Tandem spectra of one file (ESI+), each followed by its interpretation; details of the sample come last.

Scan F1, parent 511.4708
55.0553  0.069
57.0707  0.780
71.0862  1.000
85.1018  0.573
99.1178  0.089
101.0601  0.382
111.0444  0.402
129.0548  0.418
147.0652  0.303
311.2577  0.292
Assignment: Composition C32H63O4+; not identified further. Class: Fatty Acyls. Estimated probability 0.99. Retention time: 12.8 min.
Fragment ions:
  55.0553 C4H7+
  57.0707 C4H9+
  71.0862 C5H11+
  85.1018 C6H13+
  99.1178 C7H15+
  101.0601 C5H9O2+
  111.0444 C6H7O2+
  129.0548 C6H9O3+
  147.0652 C6H11O4+
  311.2577 C19H35O3+

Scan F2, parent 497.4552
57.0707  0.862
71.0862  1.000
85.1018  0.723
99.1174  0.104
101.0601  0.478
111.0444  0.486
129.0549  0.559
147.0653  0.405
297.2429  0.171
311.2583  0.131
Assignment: Composition C31H61O4+; not identified further. Class: Fatty Acyls. Estimated probability 0.99. Retention time: 12.8 min.
Fragment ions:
  57.0707 C4H9+
  71.0862 C5H11+
  85.1018 C6H13+
  99.1174 C7H15+
  101.0601 C5H9O2+
  111.0444 C6H7O2+
  129.0549 C6H9O3+
  147.0653 C6H11O4+
  297.2429 C18H33O3+
  311.2583 C19H35O3+

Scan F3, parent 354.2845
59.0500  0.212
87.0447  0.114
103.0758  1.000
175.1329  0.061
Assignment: Ion C17H40NO6+, likely [M+NH4]+ of C17H36O6; structure open. Class: Organooxygen compounds. Estimated probability 0.95. Retention time: 11.1 min.
Fragment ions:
  59.0500 C3H7O+
  87.0447 C4H7O2+
  103.0758 C5H11O2+
  175.1329 C9H19O3+
Ranked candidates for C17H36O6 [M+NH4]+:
  CCCCOCCOCCOCOCCOCCOCCCC 0.42
  something else 0.58

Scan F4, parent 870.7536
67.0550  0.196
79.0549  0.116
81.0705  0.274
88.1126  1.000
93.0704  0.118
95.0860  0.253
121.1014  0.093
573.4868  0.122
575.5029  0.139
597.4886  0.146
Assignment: Composition C55H100NO6+; not identified further. Class: Glycerolipids. Estimated probability 1.00. Retention time: 12.6 min.
Fragment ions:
  67.0550 C5H7+
  79.0549 C6H7+
  81.0705 C6H9+
  93.0704 C7H9+
  95.0860 C7H11+
  121.1014 C9H13+
  573.4868 C37H65O4+
  575.5029 C37H67O4+
  597.4886 C39H65O4+

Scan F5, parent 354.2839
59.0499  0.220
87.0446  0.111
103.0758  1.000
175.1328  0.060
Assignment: Ion C17H40NO6+, likely [M+NH4]+ of C17H36O6; structure open. Class: Organooxygen compounds. Estimated probability 0.95. Retention time: 12.2 min.
Fragment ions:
  59.0499 C3H7O+
  87.0446 C4H7O2+
  103.0758 C5H11O2+
  175.1328 C9H19O3+
Ranked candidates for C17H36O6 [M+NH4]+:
  CCCCOCCOCCOCOCCOCCOCCCC 0.42
  something else 0.58

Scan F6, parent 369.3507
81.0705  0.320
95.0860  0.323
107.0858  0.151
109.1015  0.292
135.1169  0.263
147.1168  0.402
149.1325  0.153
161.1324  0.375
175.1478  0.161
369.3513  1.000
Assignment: Composition C27H45+; not identified further. Class: Steroids and steroid derivatives. Estimated probability 1.00. Retention time: 11.6 min.
Fragment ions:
  81.0705 C6H9+
  95.0860 C7H11+
  107.0858 C8H11+
  109.1015 C8H13+
  135.1169 C10H15+
  147.1168 C11H15+
  149.1325 C11H17+
  161.1324 C12H17+
  175.1478 C13H19+
  369.3513 C27H45+ (precursor)

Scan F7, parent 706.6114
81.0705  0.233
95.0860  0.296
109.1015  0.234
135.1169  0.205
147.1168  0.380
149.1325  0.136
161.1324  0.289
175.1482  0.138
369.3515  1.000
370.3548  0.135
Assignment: [M+NH4]+ of CE 20:4;O, C47H76O3. Estimated probability 0.93. Retention time: 12.2 min.
Fragment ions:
  81.0705 C6H9+
  95.0860 C7H11+
  109.1015 C8H13+
  135.1169 C10H15+
  147.1168 C11H15+
  149.1325 C11H17+
  161.1324 C12H17+
  175.1482 C13H19+
  369.3515 C27H45+

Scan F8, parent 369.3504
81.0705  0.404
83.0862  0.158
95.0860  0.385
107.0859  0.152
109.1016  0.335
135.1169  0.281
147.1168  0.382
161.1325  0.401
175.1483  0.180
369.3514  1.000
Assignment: Composition C27H45+; not identified further. Class: Steroids and steroid derivatives. Estimated probability 1.00. Retention time: 11.9 min.
Fragment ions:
  81.0705 C6H9+
  83.0862 C6H11+
  95.0860 C7H11+
  107.0859 C8H11+
  109.1016 C8H13+
  135.1169 C10H15+
  147.1168 C11H15+
  161.1325 C12H17+
  175.1483 C13H19+
  369.3514 C27H45+ (precursor)

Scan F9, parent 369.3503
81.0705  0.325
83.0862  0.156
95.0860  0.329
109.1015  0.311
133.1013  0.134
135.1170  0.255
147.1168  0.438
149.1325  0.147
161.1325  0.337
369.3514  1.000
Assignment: Composition C27H45+; not identified further. Class: Steroids and steroid derivatives. May be an in-source fragment. Estimated probability 1.00. Retention time: 12.4 min.
Fragment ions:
  81.0705 C6H9+
  83.0862 C6H11+
  95.0860 C7H11+
  109.1015 C8H13+
  133.1013 C10H13+
  135.1170 C10H15+
  147.1168 C11H15+
  149.1325 C11H17+
  161.1325 C12H17+
  369.3514 C27H45+ (precursor)

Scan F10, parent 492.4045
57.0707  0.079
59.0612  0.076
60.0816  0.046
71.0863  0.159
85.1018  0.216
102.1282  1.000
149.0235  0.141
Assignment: Composition C30H54NO4+; not identified further. Class: Benzene and substituted derivatives. Estimated probability 0.97. Retention time: 10.7 min.
Fragment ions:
  57.0707 C4H9+
  71.0863 C5H11+
  85.1018 C6H13+
  149.0235 C8H5O3+

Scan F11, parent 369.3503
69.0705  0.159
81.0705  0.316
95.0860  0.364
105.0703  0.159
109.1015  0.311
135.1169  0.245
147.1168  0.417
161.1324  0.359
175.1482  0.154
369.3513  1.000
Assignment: Composition C27H45+; not identified further. Class: Steroids and steroid derivatives. May be an in-source fragment. Estimated probability 1.00. Retention time: 12.7 min.
Fragment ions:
  69.0705 C5H9+
  81.0705 C6H9+
  95.0860 C7H11+
  105.0703 C8H9+
  109.1015 C8H13+
  135.1169 C10H15+
  147.1168 C11H15+
  161.1324 C12H17+
  175.1482 C13H19+
  369.3513 C27H45+ (precursor)

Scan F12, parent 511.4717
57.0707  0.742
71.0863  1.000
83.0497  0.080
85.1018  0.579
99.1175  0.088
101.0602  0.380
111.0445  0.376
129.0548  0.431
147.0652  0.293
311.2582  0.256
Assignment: Composition C32H63O4+; not identified further. Class: Fatty Acyls. Estimated probability 0.99. Retention time: 10.8 min.
Fragment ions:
  57.0707 C4H9+
  71.0863 C5H11+
  83.0497 C5H7O+
  85.1018 C6H13+
  99.1175 C7H15+
  101.0602 C5H9O2+
  111.0445 C6H7O2+
  129.0548 C6H9O3+
  147.0652 C6H11O4+
  311.2582 C19H35O3+

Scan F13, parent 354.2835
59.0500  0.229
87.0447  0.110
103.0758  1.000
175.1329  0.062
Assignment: Ion C17H40NO6+, likely [M+NH4]+ of C17H36O6; structure open. Class: Organooxygen compounds. Estimated probability 0.95. Retention time: 12.6 min.
Fragment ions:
  59.0500 C3H7O+
  87.0447 C4H7O2+
  103.0758 C5H11O2+
  175.1329 C9H19O3+
Ranked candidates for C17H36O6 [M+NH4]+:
  CCCCOCCOCCOCOCCOCCOCCCC 0.42
  something else 0.58

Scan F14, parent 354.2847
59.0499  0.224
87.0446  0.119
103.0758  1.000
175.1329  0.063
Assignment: Ion C17H40NO6+, likely [M+NH4]+ of C17H36O6; structure open. Class: Organooxygen compounds. Estimated probability 0.95. Retention time: 12.9 min.
Fragment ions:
  59.0499 C3H7O+
  87.0446 C4H7O2+
  103.0758 C5H11O2+
  175.1329 C9H19O3+
Ranked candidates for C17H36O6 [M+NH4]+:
  CCCCOCCOCCOCOCCOCCOCCCC 0.42
  something else 0.58

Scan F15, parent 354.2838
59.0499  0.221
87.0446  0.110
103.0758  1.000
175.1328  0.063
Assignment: Ion C17H40NO6+, likely [M+NH4]+ of C17H36O6; structure open. Class: Organooxygen compounds. Estimated probability 0.95. Retention time: 12.0 min.
Fragment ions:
  59.0499 C3H7O+
  87.0446 C4H7O2+
  103.0758 C5H11O2+
  175.1328 C9H19O3+
Ranked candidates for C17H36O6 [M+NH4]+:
  CCCCOCCOCCOCOCCOCCOCCCC 0.42
  something else 0.58

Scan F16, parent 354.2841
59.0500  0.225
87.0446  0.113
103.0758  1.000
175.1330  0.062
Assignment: Ion C17H40NO6+, likely [M+NH4]+ of C17H36O6; structure open. Class: Organooxygen compounds. Estimated probability 0.95. Retention time: 11.0 min.
Fragment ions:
  59.0500 C3H7O+
  87.0446 C4H7O2+
  103.0758 C5H11O2+
  175.1330 C9H19O3+
Ranked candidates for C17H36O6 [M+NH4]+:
  CCCCOCCOCCOCOCCOCCOCCCC 0.42
  something else 0.58

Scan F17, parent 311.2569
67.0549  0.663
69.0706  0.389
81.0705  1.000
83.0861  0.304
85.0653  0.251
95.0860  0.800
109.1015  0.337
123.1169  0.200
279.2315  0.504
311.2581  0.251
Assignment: Composition C19H35O3+; not identified further. Estimated probability 0.99. Retention time: 11.8 min.
Fragment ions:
  67.0549 C5H7+
  69.0706 C5H9+
  81.0705 C6H9+
  83.0861 C6H11+
  85.0653 C5H9O+
  95.0860 C7H11+
  109.1015 C8H13+
  123.1169 C9H15+
  279.2315 C18H31O2+ (CH4O lost)
  311.2581 C19H35O3+ (precursor)

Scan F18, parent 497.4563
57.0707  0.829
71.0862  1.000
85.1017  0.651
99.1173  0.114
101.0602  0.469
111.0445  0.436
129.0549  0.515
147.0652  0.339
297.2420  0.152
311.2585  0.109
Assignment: Composition C31H61O4+; not identified further. Class: Fatty Acyls. Estimated probability 0.99. Retention time: 10.8 min.
Fragment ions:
  57.0707 C4H9+
  71.0862 C5H11+
  85.1017 C6H13+
  99.1173 C7H15+
  101.0602 C5H9O2+
  111.0445 C6H7O2+
  129.0549 C6H9O3+
  147.0652 C6H11O4+
  297.2420 C18H33O3+
  311.2585 C19H35O3+

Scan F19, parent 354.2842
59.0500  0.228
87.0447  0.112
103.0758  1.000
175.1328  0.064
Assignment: Ion C17H40NO6+, likely [M+NH4]+ of C17H36O6; structure open. Class: Organooxygen compounds. Estimated probability 0.95. Retention time: 11.6 min.
Fragment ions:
  59.0500 C3H7O+
  87.0447 C4H7O2+
  103.0758 C5H11O2+
  175.1328 C9H19O3+
Ranked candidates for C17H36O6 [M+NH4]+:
  CCCCOCCOCCOCOCCOCCOCCCC 0.42
  something else 0.58

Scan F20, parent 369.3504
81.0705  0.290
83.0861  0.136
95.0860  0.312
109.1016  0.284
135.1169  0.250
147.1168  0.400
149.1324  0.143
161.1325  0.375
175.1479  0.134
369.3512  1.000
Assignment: Composition C27H45+; not identified further. Class: Steroids and steroid derivatives. Estimated probability 1.00. Retention time: 12.5 min.
Fragment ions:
  81.0705 C6H9+
  83.0861 C6H11+
  95.0860 C7H11+
  109.1016 C8H13+
  135.1169 C10H15+
  147.1168 C11H15+
  149.1324 C11H17+
  161.1325 C12H17+
  175.1479 C13H19+
  369.3512 C27H45+ (precursor)

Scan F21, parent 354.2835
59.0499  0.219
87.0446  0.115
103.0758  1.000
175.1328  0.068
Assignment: Ion C17H40NO6+, likely [M+NH4]+ of C17H36O6; structure open. Class: Organooxygen compounds. Estimated probability 0.95. Retention time: 12.7 min.
Fragment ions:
  59.0499 C3H7O+
  87.0446 C4H7O2+
  103.0758 C5H11O2+
  175.1328 C9H19O3+
Ranked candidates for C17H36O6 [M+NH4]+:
  CCCCOCCOCCOCOCCOCCOCCCC 0.42
  something else 0.58

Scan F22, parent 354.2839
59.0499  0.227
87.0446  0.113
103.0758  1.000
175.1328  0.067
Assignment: Ion C17H40NO6+, likely [M+NH4]+ of C17H36O6; structure open. Class: Organooxygen compounds. Estimated probability 0.95. Retention time: 11.9 min.
Fragment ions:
  59.0499 C3H7O+
  87.0446 C4H7O2+
  103.0758 C5H11O2+
  175.1328 C9H19O3+
Ranked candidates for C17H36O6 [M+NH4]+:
  CCCCOCCOCCOCOCCOCCOCCCC 0.42
  something else 0.58

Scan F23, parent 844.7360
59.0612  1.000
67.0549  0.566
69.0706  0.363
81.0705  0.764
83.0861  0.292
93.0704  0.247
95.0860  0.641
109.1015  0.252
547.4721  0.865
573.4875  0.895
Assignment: [M+NH4]+ of TG 50:4, C53H94O6 (rule-based lipid annotation). Retention time: 12.4 min.
Fragment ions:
  67.0549 C5H7+
  69.0706 C5H9+
  81.0705 C6H9+
  83.0861 C6H11+
  93.0704 C7H9+
  95.0860 C7H11+
  109.1015 C8H13+
  547.4721 C35H63O4+
  573.4875 C37H65O4+

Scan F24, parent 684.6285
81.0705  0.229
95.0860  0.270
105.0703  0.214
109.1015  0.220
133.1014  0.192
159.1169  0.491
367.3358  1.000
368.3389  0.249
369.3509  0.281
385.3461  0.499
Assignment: Ion C45H82NO3+, likely [M+NH4]+ of C45H78O3; structure open. Class: Steroids and steroid derivatives. Estimated probability 0.96. Retention time: 12.6 min.
Fragment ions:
  81.0705 C6H9+
  95.0860 C7H11+
  105.0703 C8H9+
  109.1015 C8H13+
  133.1014 C10H13+
  159.1169 C12H15+
  367.3358 C27H43+
  369.3509 C27H45+
  385.3461 C27H45O+
Ranked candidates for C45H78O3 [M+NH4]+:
  CCCCCCCCC=CCCCCCCCC(=O)OC1C=C2CC(O)CCC2(C)C2CCC3(C)C(C(C)CCCC(C)C)CCC3C12 0.05
  CCCCCCCCC=CCCCCCCCC(=O)OC1CC(O)CC2=CCC3C4CCC(C(C)CCCC(C)C)C4(C)CCC3C21C 0.04
  CCCCCCCCC=CCCCCCCCC(=O)OC1CCC2(C)C(=CC(O)C3C2CCC2(C)C(C(C)CCCC(C)C)CCC32)C1 0.04
  something else 0.87

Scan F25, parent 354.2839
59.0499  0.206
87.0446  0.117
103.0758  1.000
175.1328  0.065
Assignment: Ion C17H40NO6+, likely [M+NH4]+ of C17H36O6; structure open. Class: Organooxygen compounds. Estimated probability 0.95. Retention time: 11.7 min.
Fragment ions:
  59.0499 C3H7O+
  87.0446 C4H7O2+
  103.0758 C5H11O2+
  175.1328 C9H19O3+
Ranked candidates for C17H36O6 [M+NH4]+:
  CCCCOCCOCCOCOCCOCCOCCCC 0.42
  something else 0.58

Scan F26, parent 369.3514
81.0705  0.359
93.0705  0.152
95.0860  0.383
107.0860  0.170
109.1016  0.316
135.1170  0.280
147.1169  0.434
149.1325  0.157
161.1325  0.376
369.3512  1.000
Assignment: Composition C27H45+; not identified further. Class: Steroids and steroid derivatives. May be an in-source fragment. Estimated probability 1.00. Retention time: 11.3 min.
Fragment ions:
  81.0705 C6H9+
  93.0705 C7H9+
  95.0860 C7H11+
  107.0860 C8H11+
  109.1016 C8H13+
  135.1170 C10H15+
  147.1169 C11H15+
  149.1325 C11H17+
  161.1325 C12H17+
  369.3512 C27H45+ (precursor)

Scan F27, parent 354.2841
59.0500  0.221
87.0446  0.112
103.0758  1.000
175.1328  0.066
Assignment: Ion C17H40NO6+, likely [M+NH4]+ of C17H36O6; structure open. Class: Organooxygen compounds. Estimated probability 0.95. Retention time: 12.4 min.
Fragment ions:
  59.0500 C3H7O+
  87.0446 C4H7O2+
  103.0758 C5H11O2+
  175.1328 C9H19O3+
Ranked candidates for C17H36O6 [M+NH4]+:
  CCCCOCCOCCOCOCCOCCOCCCC 0.42
  something else 0.58

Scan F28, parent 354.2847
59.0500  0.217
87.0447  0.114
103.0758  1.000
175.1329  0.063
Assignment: Ion C17H40NO6+, likely [M+NH4]+ of C17H36O6; structure open. Class: Organooxygen compounds. Estimated probability 0.95. Retention time: 10.8 min.
Fragment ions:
  59.0500 C3H7O+
  87.0447 C4H7O2+
  103.0758 C5H11O2+
  175.1329 C9H19O3+
Ranked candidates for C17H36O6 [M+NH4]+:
  CCCCOCCOCCOCOCCOCCOCCCC 0.42
  something else 0.58

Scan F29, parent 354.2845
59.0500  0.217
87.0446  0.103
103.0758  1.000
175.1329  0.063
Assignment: Ion C17H40NO6+, likely [M+NH4]+ of C17H36O6; structure open. Class: Organooxygen compounds. Estimated probability 0.95. Retention time: 11.4 min.
Fragment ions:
  59.0500 C3H7O+
  87.0446 C4H7O2+
  103.0758 C5H11O2+
  175.1329 C9H19O3+
Ranked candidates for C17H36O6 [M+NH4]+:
  CCCCOCCOCCOCOCCOCCOCCCC 0.42
  something else 0.58

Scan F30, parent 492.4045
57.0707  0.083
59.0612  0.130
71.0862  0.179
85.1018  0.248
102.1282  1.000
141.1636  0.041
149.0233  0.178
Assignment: Composition C30H54NO4+; not identified further. Class: Benzene and substituted derivatives. Estimated probability 0.97. Retention time: 10.9 min.
Fragment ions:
  57.0707 C4H9+
  71.0862 C5H11+
  85.1018 C6H13+
  141.1636 C10H21+
  149.0233 C8H5O3+

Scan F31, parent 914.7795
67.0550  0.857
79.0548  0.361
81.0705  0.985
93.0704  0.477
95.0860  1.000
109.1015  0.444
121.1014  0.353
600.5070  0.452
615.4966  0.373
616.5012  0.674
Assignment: Composition C57H104NO7+; not identified further. Class: Glycerolipids. Estimated probability 0.96. Retention time: 11.7 min.
Fragment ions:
  67.0550 C5H7+
  79.0548 C6H7+
  81.0705 C6H9+
  93.0704 C7H9+
  95.0860 C7H11+
  109.1015 C8H13+
  121.1014 C9H13+
  615.4966 C39H67O5+

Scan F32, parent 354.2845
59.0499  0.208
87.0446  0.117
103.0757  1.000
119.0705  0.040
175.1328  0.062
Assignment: Ion C17H40NO6+, likely [M+NH4]+ of C17H36O6; structure open. Class: Organooxygen compounds. Estimated probability 0.95. Retention time: 10.6 min.
Fragment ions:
  59.0499 C3H7O+
  87.0446 C4H7O2+
  103.0757 C5H11O2+
  119.0705 C5H11O3+
  175.1328 C9H19O3+
Ranked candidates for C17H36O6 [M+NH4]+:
  CCCCOCCOCCOCOCCOCCOCCCC 0.42
  something else 0.58

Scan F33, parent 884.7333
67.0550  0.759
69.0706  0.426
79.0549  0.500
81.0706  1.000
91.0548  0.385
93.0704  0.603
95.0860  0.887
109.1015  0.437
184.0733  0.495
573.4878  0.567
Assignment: Level 4: C55H98NO7+. Retention time: 11.6 min.
Fragment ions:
  67.0550 C5H7+
  69.0706 C5H9+
  79.0549 C6H7+
  81.0706 C6H9+
  91.0548 C7H7+
  93.0704 C7H9+
  95.0860 C7H11+
  109.1015 C8H13+
  573.4878 C37H65O4+

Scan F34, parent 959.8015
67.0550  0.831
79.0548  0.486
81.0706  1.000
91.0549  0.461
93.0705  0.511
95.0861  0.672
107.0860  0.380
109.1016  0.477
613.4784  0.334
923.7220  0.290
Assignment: Composition C58H107N2O8+; not identified further. Another ion of the same compound would help confirm this. Estimated probability 0.90. Retention time: 11.4 min.
Fragment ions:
  67.0550 C5H7+
  79.0548 C6H7+
  81.0706 C6H9+
  91.0549 C7H7+
  93.0705 C7H9+
  95.0861 C7H11+
  107.0860 C8H11+
  109.1016 C8H13+
  613.4784 C34H65N2O7+

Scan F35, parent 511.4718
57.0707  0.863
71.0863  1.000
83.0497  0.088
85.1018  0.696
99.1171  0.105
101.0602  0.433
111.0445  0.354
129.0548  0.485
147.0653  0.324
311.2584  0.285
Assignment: Composition C32H63O4+; not identified further. Class: Fatty Acyls. Estimated probability 0.99. Retention time: 10.7 min.
Fragment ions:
  57.0707 C4H9+
  71.0863 C5H11+
  83.0497 C5H7O+
  85.1018 C6H13+
  99.1171 C7H15+
  101.0602 C5H9O2+
  111.0445 C6H7O2+
  129.0548 C6H9O3+
  147.0653 C6H11O4+
  311.2584 C19H35O3+

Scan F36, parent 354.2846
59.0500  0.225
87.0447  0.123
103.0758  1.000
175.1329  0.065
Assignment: Ion C17H40NO6+, likely [M+NH4]+ of C17H36O6; structure open. Class: Organooxygen compounds. Estimated probability 0.95. Retention time: 11.3 min.
Fragment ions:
  59.0500 C3H7O+
  87.0447 C4H7O2+
  103.0758 C5H11O2+
  175.1329 C9H19O3+
Ranked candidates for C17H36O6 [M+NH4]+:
  CCCCOCCOCCOCOCCOCCOCCCC 0.42
  something else 0.58

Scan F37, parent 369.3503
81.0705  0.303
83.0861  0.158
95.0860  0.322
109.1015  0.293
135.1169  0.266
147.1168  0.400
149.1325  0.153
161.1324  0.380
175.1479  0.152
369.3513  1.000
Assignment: Composition C27H45+; not identified further. Class: Steroids and steroid derivatives. May be an in-source fragment. Estimated probability 1.00. Retention time: 12.2 min.
Fragment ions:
  81.0705 C6H9+
  83.0861 C6H11+
  95.0860 C7H11+
  109.1015 C8H13+
  135.1169 C10H15+
  147.1168 C11H15+
  149.1325 C11H17+
  161.1324 C12H17+
  175.1479 C13H19+
  369.3513 C27H45+ (precursor)

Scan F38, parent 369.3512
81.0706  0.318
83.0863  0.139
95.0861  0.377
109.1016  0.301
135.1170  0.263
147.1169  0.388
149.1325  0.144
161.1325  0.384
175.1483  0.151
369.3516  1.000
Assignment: Composition C27H45+; not identified further. Class: Steroids and steroid derivatives. May be an in-source fragment. Estimated probability 1.00. Retention time: 11.4 min.
Fragment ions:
  81.0706 C6H9+
  83.0863 C6H11+
  95.0861 C7H11+
  109.1016 C8H13+
  135.1170 C10H15+
  147.1169 C11H15+
  149.1325 C11H17+
  161.1325 C12H17+
  175.1483 C13H19+
  369.3516 C27H45+ (precursor)

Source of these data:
Organism: Homo sapiens
Run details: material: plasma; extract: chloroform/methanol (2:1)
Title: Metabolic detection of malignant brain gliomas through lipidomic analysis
